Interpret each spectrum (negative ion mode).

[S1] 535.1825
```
373.1295/999 C20H21O7-
217.0505/371 C12H9O4-
355.1191/288 C20H19O6-
173.0607/192 C11H9O2-
231.0660/191 C13H11O4-
160.0530/180 C10H8O2-•
296.1059/135 C18H16O4-•
535.1844/113 C26H31O12- precursor
123.0453/111 C7H7O2-
109.0295/105 C6H5O2-
340.0949/103 C19H16O6-•
311.1290/92 C19H19O4-
219.0662/78 C12H11O4-
172.0529/67
204.0428/63
163.0766/59 C10H11O2-
59.0137/45 C2H3O2-
108.0217/41
151.0401/41 C8H7O3-
175.0765/41 C11H11O2-
281.0811/37
207.0665/23
```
Ion C26H31O12-, likely [M-H]- of C26H32O12; structure open. CE 27.5.

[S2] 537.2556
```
477.2350/999 C22H37O11- loss of C2H4O2
101.0245/291 C4H5O3-
59.0138/238 C2H3O2-
71.0138/221 C3H3O2-
113.0244/162 C5H5O3-
161.0457/156 C6H9O5-
331.1771/133 C16H27O7-
73.0295/131 C3H5O2-
85.0295/87 C4H5O2-
89.0245/49 C3H5O3-
83.0138/43 C4H3O2-
477.1699/42
143.0349/35
163.0611/35
99.0085/24
75.0317/20
200.8964/19
69.9496/18
```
The ion is C24H41O13-. CE 27.5.

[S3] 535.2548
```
331.1917/999 C20H27O4-
535.2548/777 C28H39O10- precursor
330.1836/259 C20H26O4-•
59.0139/170 C2H3O2-
315.1597/68 C19H23O4-
475.2346/65 C26H35O8- loss of C2H4O2
313.1823/31
329.1759/24
475.2997/21
103.0742/18
177.9013/15
247.2871/15
```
Ion C28H39O10-, likely [M-H]- of C28H40O10; structure open. Class: Prenol lipids. CE 27.5.

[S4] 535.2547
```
181.0871/999 C10H13O3-
535.2603/33 C28H39O10- precursor
122.0372/27
```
The ion is C28H39O10-. CE 27.5.

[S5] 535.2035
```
191.0562/999 C7H11O6-
85.0294/32
165.0558/25
59.0137/13
93.0346/12
87.0091/11
```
Best ion formula, uncertain: C23H35O14-. CE 27.5.

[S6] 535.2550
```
59.0138/999 C2H3O2-
117.0558/318 C5H9O3-
73.0294/206 C3H5O2-
313.1806/30
475.2351/18
107.8452/15
114.1033/15
185.9516/15
295.9655/15
108.0580/14
```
Best ion formula, uncertain: C28H39O10-. CE 27.5.

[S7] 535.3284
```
475.3071/999 C28H43O6- loss of C2H4O2
173.1183/849 C9H17O3-
97.0659/438 C6H9O-
59.0139/259 C2H3O2-
301.1806/211 C19H25O3-
88.9881/156 C2HO4-
129.0924/72 C7H13O2-
167.1078/66 C10H15O2-
345.2076/65 C21H29O4-
85.0295/52 C4H5O2-
457.2948/24
309.1874/21
87.0089/20
89.0240/20
283.1723/20
327.1967/19
60.9931/16
204.9511/15
471.7875/14
72.0612/13
145.9900/13
52.0206/11
```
The ion is C30H47O8-. Class: Steroids and steroid derivatives. CE 27.5.

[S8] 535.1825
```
373.1294/999 C20H21O7-
83.0139/383 C4H3O2-
358.1060/266 C19H18O7-•
535.1833/229 C26H31O12- precursor
151.0401/152 C8H7O3-
137.0608/128 C8H9O2-
137.0243/121 C7H5O3-
122.0375/75
221.0821/72 C12H13O4-
123.0453/70 C7H7O2-
207.0666/58 C11H11O4-
59.0138/29
147.0447/29
138.0320/27
206.0583/24
225.0756/24
136.0531/11
189.0553/11
```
Ion C26H31O12-, likely [M-H]- of C26H32O12; structure open. Class: Lignan glycosides. CE 27.5.

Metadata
Species named by the depositors: Taxus wallichiana var. chinensis
Acquired on: Q Exactive
Title: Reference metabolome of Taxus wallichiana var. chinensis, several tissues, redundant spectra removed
